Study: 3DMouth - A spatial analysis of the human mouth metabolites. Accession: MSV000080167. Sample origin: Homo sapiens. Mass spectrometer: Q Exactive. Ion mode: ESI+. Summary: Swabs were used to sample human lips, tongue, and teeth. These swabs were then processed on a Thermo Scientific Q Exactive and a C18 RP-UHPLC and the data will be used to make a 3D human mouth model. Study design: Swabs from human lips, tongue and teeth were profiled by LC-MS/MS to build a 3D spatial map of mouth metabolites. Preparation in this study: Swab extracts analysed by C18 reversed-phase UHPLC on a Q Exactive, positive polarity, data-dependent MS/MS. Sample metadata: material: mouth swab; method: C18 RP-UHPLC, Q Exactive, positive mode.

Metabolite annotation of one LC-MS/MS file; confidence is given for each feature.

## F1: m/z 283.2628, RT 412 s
79.0548 19 "C6H7+"
81.0704 82 "C6H9+"
83.0860 100 "C6H11+"
85.1017 65 "C6H13+ (loss of C12H22O2)"
93.0703 50 "C7H9+ (loss of C11H26O2)"
95.0859 97 "C7H11+ (loss of C11H24O2)"
97.0652 42 "C6H9O+ (loss of C12H26O)"
97.1016 97 "C7H13+ (loss of C11H22O2)"
99.0818 12 "C6H11O+ (loss of C12H24O)"
107.0858 54 "C8H11+ (loss of C10H24O2)"
109.1014 63 "C8H13+ (loss of C10H22O2)"
111.0807 34 "C7H11O+ (loss of C11H24O)"
111.1171 38 "C8H15+ (loss of C10H20O2)"
115.0769 16 "C6H11O2+ (loss of C12H24)"
121.1013 76 "C9H13+ (loss of C9H22O2)"
123.1169 36 "C9H15+ (loss of C9H20O2)"
125.0962 35 "C8H13O+ (loss of C10H22O)"
129.0910 14 "C7H13O2+ (loss of C11H22)"
135.1168 85 "C10H15+ (loss of C8H20O2)"
137.1325 12 "C10H17+ (loss of C8H18O2)"
139.1116 43 "C9H15O+ (loss of C9H20O)"
149.1324 71 "C11H17+ (loss of C7H18O2)"
150.1379 11
153.1272 31 "C10H17O+ (loss of C8H18O)"
163.1480 46
167.1430 24 "C11H19O+ (loss of C7H16O)"
177.1636 36
181.1586 17 "C12H21O+ (loss of C6H14O)"
186.2215 22
191.1791 24
195.1741 13 "C13H23O+ (loss of C5H12O)"
209.1896 11 "C14H25O+ (loss of C4H10O)"
247.2417 80 "C18H31+ (loss of 2 H2O)"
248.2453 19
265.2522 41 "C18H33O+ (loss of H2O)"
266.2561 11
Annotation: The ion is C18H35O2+.

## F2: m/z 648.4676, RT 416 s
83.0497 7 "C5H7O+"
85.1017 21 "C6H13+"
87.0445 16 "C4H7O2+"
89.0602 97
95.0164 5
103.0757 35 "C5H11O2+"
111.0442 20 "C6H7O2+"
121.0648 18 "C8H9O+"
127.0754 5 "C7H11O2+"
129.0545 5 "C6H9O3+"
131.0703 7 "C6H11O3+"
133.0859 65
134.0893 4
147.0804 9 "C10H11O+"
147.1012 6 "C7H15O3+"
149.0961 4 "C10H13O+"
155.0701 100
156.0735 7
165.0909 13 "C10H13O2+"
173.0808 27 "C8H13O4+"
177.1121 19
208.1015 7
209.1178 5 "C12H17O3+"
217.1067 26 "C10H17O5+"
261.1328 4 "C12H21O6+"
261.2209 20 "C18H29O+"
262.2239 4
285.0077 6
305.2469 27 "C20H33O2+"
306.2503 6
349.2732 6 "C22H37O3+"
389.1800 5
433.2071 4
491.2838 5 "C24H43O10+ (loss of C10H23N)"
631.4411 8 "C34H63O10+ (loss of NH3)"
648.4666 4 "C34H66NO10+ (precursor)"
Annotation: Likely formula C34H62O10 ([M+NH4]+, ion C34H66NO10+).

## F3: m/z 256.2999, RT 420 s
81.0705 1
83.0869 1 "C6H11+ (loss of C11H27N)"
95.0860 1
97.1027 1
109.1030 1
144.1747 15 "C9H22N+ (loss of C8H16)"
145.1781 1
186.2243 1
201.1304 1
256.2996 100 "C17H38N+ (precursor)"
Annotation: The ion is C17H38N+. Likely class: Organonitrogen compounds.

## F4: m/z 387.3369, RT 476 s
83.0497 1
83.0861 2
97.1016 1
106.0654 10 "C7H8N+"
107.0495 1
108.0684 5
111.0443 3
121.0761 1
123.0918 100 "C7H11N2+"
124.0758 11 "C7H10NO+"
124.0952 8
129.0547 1
149.0709 8 "C8H9N2O+"
155.0701 20
173.0808 7
191.1177 2
205.1333 2
217.1069 4
219.1491 2
345.1552 1
369.3263 1
387.3365 55 "C25H43N2O+ (precursor)"
Annotation: Likely formula C25H42N2O ([M+H]+, ion C25H43N2O+). Likely class: Benzene and substituted derivatives.

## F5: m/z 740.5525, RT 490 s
81.0705 2
83.0861 2
87.0446 3
89.0602 20 "C4H9O2+"
95.0163 2
95.0859 2
97.1015 2
103.0757 22 "C5H11O2+"
104.0790 1
109.1014 1
117.0911 1
121.1013 1
133.0859 12
147.0472 2
147.1014 4 "C7H15O3+"
177.1120 3
225.0430 1
309.2785 100 "C20H37O2+"
310.2818 23
311.2857 1
353.3047 2
Annotation: Likely formula C38H74O12 ([M+NH4]+, ion C38H78NO12+). Likely class: Fatty Acyls.
Possible structures for C38H74O12 [M+NH4]+ (probability): CCCCCCCCC=CCCCCCCCC(=O)OCCOCCOCCOCCOCCOCCOCCOCCOCCOCCO (in silico) (0.22) | none of these (0.78)

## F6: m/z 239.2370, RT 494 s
79.0549 3
81.0705 59 "C6H9+ (loss of C10H22O)"
82.0746 4
83.0861 40 "C6H11+ (loss of C10H20O)"
84.0902 3
85.0662 3
85.1017 52 "C6H13+ (loss of C10H18O)"
86.1050 4
89.0603 3
93.0714 2
95.0860 100 "C7H11+ (loss of C9H20O)"
96.0893 10
97.1016 18 "C7H13+ (loss of C9H18O)"
98.1060 2
99.0819 2
105.0345 1
109.1015 40 "C8H13+ (loss of C8H18O)"
110.1049 5
111.1184 3
123.1169 12 "C9H15+ (loss of C7H16O)"
124.1217 1
133.0877 2
137.1326 4
200.2374 7
239.2410 2
Annotation: The ion is C16H31O+.

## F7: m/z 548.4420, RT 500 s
83.0860 15 "C6H11+"
95.0859 2
97.1015 4
103.0756 6 "C5H11O2+"
111.1171 2
123.0917 3
149.0708 18 "C8H9N2O+"
150.0745 2
167.0813 20 "C8H11N2O2+"
175.0500 8 "C9H7N2O2+"
193.0603 2
231.1126 3
245.1283 3
259.1437 3
263.1387 2
265.2521 2
273.1593 2
277.1543 2
287.1754 2
291.1698 2
305.1859 2
309.2783 5 "C20H37O2+"
310.2818 2
319.2014 2
333.2166 2
347.2322 2
361.2478 2
375.2628 2
387.3370 3
413.3158 15
414.3185 5
431.3263 100 "C26H43N2O3+ (loss of C6H15NO)"
432.3295 37
433.3322 4
513.4050 5 "C32H53N2O3+ (loss of H2O + NH3)"
514.4081 2
Annotation: Likely formula C32H54N2O4 ([M+NH4]+, ion C32H58N3O4+).

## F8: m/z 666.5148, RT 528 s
81.0703 3
83.0861 3
87.0445 3
89.0602 15
91.0578 22
95.0162 7
95.0860 3
103.0757 94 "C5H11O2+"
104.0789 6
117.0911 2
133.0858 7
145.0675 2
147.0471 9
147.1015 23 "C7H15O3+"
155.0700 3
167.0552 2
169.0344 2
189.0943 2
191.0735 2
195.0504 4
225.0428 5
268.9771 3
285.0092 19
286.0096 5
287.0072 2
299.0616 4
303.0192 3
309.2783 100 "C20H37O2+"
310.2816 25
355.0695 36
356.0699 15
357.0668 8
373.0795 5
374.0800 2
447.3480 2
666.5162 4 "C35H72NO10+ (precursor)"
Annotation: Likely formula C35H68O10 ([M+NH4]+, ion C35H72NO10+).
Possible structures for C35H68O10 [M+NH4]+ (probability): CCCCCCCCC=CCCCCCCCC(=O)OCCOCCOCCOCCOCCOCCOCCOCCOC (in silico) (0.14) | none of these (0.86)

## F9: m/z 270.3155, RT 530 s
85.1017 1 "C6H13+ (loss of C12H27N)"
102.1281 1 "C6H16N+ (loss of C12H24)"
184.2054 1 "C12H26N+ (loss of C6H14)"
186.2215 10 "C12H28N+ (loss of C6H12)"
187.2250 1
270.3151 100 "C18H40N+ (precursor)"
Annotation: The ion is C18H40N+. Likely class: Organonitrogen compounds.

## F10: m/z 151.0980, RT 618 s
80.0500 2
81.0452 5 "C4H5N2+ (loss of C3H6N2)"
82.0657 8 "C5H8N+ (loss of C2H3N3)"
83.0609 17 "C4H7N2+ (loss of C3H4N2)"
84.0561 9 "C3H6N3+ (loss of C4H5N)"
84.0813 2
85.0765 6 "C4H9N2+ (loss of C3H2N2)"
88.0048 8
93.0451 6 "C5H5N2+ (loss of C2H6N2)"
94.0656 6 "C6H8N+ (loss of CH3N3)"
95.0608 12 "C5H7N2+ (loss of C2H4N2)"
96.0561 4
96.0688 2
96.0812 2
97.0099 4
97.0764 13 "C5H9N2+ (loss of C2H2N2)"
98.0718 3
107.0606 6 "C6H7N2+ (loss of CH4N2)"
108.0562 4
108.0809 3
109.0764 28 "C6H9N2+ (loss of CH2N2)"
110.0716 76 "C5H8N3+ (loss of C2H3N)"
111.0557 5
111.0795 100
111.0912 19 "C6H11N2+ (loss of CN2)"
112.0877 22 "C5H10N3+ (loss of C2HN)"
122.0715 11 "C6H8N3+ (loss of CH3N)"
123.0676 2
123.0919 5
124.0870 21 "C6H10N3+ (loss of HCN)"
125.0712 2
125.1075 2
134.0712 16 "C7H8N3+ (loss of NH3)"
135.0915 9
136.0868 12
151.0976 94 "C7H11N4+ (precursor)"
Annotation: The ion is C7H11N4+.

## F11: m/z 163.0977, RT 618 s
80.0375 5
80.0501 3
81.0453 40 "C4H5N2+ (loss of C4H6N2)"
82.0531 29
83.0609 11 "C4H7N2+ (loss of C4H4N2)"
95.0608 17 "C5H7N2+ (loss of C3H4N2)"
96.0561 2
96.0691 2
97.0765 12 "C5H9N2+ (loss of C3H2N2)"
98.0718 6 "C4H8N3+ (loss of C4H3N)"
105.0451 3
107.0608 6 "C6H7N2+ (loss of C2H4N2)"
108.0560 3
109.0763 4 "C6H9N2+ (loss of C2H2N2)"
110.0716 5 "C5H8N3+ (loss of C3H3N)"
111.0796 2
113.9640 4
120.0559 6 "C6H6N3+ (loss of C2H5N)"
121.0636 8
121.0763 11 "C7H9N2+ (loss of CH2N2)"
122.0715 88 "C6H8N3+ (loss of C2H3N)"
123.0668 8 "C5H7N4+ (loss of C3H4)"
123.0792 30
123.0920 5 "C7H11N2+ (loss of CN2)"
124.0869 10 "C6H10N3+ (loss of C2HN)"
125.0949 3
131.9743 2
134.0714 2
136.0869 39 "C7H10N3+ (loss of HCN)"
137.0912 3
138.1023 3
140.0817 13
146.0711 6 "C8H8N3+ (loss of NH3)"
147.0659 2
148.0865 7
163.0977 100 "C8H11N4+ (precursor)"
Annotation: The ion is C8H11N4+.

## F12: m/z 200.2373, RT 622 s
85.1017 1 "C6H13+ (loss of C7H17N)"
116.1435 10 "C7H18N+ (loss of C6H12)"
117.1469 1
200.2370 100 "C13H30N+ (precursor)"
Annotation: The ion is C13H30N+.

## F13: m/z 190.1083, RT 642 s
80.0500 16 "C5H6N+ (loss of C4H6N4)"
81.0452 6 "C4H5N2+ (loss of C5H7N3)"
83.0610 6 "C4H7N2+ (loss of C5H5N3)"
85.0402 3
95.0607 6 "C5H7N2+ (loss of C4H5N3)"
97.0763 5 "C5H9N2+ (loss of C4H3N3)"
98.0716 3
107.0607 20 "C6H7N2+ (loss of C3H5N3)"
108.0561 16 "C5H6N3+ (loss of C4H6N2)"
109.0763 13 "C6H9N2+ (loss of C3H3N3)"
110.0715 19 "C5H8N3+ (loss of C4H4N2)"
111.0795 9
112.0874 5 "C5H10N3+ (loss of C4H2N2)"
121.0763 4
122.0714 16 "C6H8N3+ (loss of C3H4N2)"
123.0667 4
123.0919 3
124.0870 16 "C6H10N3+ (loss of C3H2N2)"
132.0558 4 "C7H6N3+ (loss of C2H6N2)"
133.0757 4
134.0712 7 "C7H8N3+ (loss of C2H4N2)"
135.0664 3
136.0868 7 "C7H10N3+ (loss of C2H2N2)"
137.0821 3
146.0714 3
147.0662 4 "C7H7N4+ (loss of C2H5N)"
148.0867 33 "C8H10N3+ (loss of CH2N2)"
149.0820 100 "C7H9N4+ (loss of C2H3N)"
150.0891 17
150.1023 10 "C8H12N3+ (loss of CN2)"
151.0972 8 "C7H11N4+ (loss of C2HN)"
163.0976 13 "C8H11N4+ (loss of HCN)"
173.0820 16 "C9H9N4+ (loss of NH3)"
174.1008 3
175.0978 7
190.1082 43 "C9H12N5+ (precursor)"
Annotation: The ion is C9H12N5+.

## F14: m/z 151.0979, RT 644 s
81.0452 4 "C4H5N2+ (loss of C3H6N2)"
82.0656 7 "C5H8N+ (loss of C2H3N3)"
83.0609 15 "C4H7N2+ (loss of C3H4N2)"
84.0561 7 "C3H6N3+ (loss of C4H5N)"
84.0813 2
85.0765 7 "C4H9N2+ (loss of C3H2N2)"
88.0047 7
93.0452 6 "C5H5N2+ (loss of C2H6N2)"
94.0655 5 "C6H8N+ (loss of CH3N3)"
95.0607 12 "C5H7N2+ (loss of C2H4N2)"
96.0559 3
96.0688 2
96.0811 3
97.0098 3
97.0763 10 "C5H9N2+ (loss of C2H2N2)"
98.0715 3
107.0606 5 "C6H7N2+ (loss of CH4N2)"
108.0561 3
108.0810 2
109.0763 26 "C6H9N2+ (loss of CH2N2)"
110.0715 75 "C5H8N3+ (loss of C2H3N)"
111.0557 4
111.0794 100
111.0912 20 "C6H11N2+ (loss of CN2)"
112.0876 25 "C5H10N3+ (loss of C2HN)"
122.0713 11 "C6H8N3+ (loss of CH3N)"
123.0669 2
123.0916 4
124.0870 20 "C6H10N3+ (loss of HCN)"
125.0709 2
125.1073 2
133.0762 2
134.0712 15 "C7H8N3+ (loss of NH3)"
135.0914 8
136.0867 12
151.0975 92 "C7H11N4+ (precursor)"
Annotation: The ion is C7H11N4+.

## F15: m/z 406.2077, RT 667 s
83.0502 8 "C5H7O+"
84.9611 12
110.9695 2
111.0444 16 "C6H7O2+"
129.0561 2
129.0916 3
149.8874 2
155.0702 96
156.0757 9
157.9517 2
169.0838 3
173.0832 41
210.9227 2
217.1072 24 "C10H17O5+ (loss of C8H15NO4)"
232.9311 4
248.9036 4
250.9426 4
261.1356 3
309.8118 3
336.8106 3
345.1570 8 "C16H25O8+ (loss of C2H7NO)"
389.1804 100 "C18H29O9+ (loss of NH3)"
390.1852 26
Annotation: The ion is C18H32NO9+.
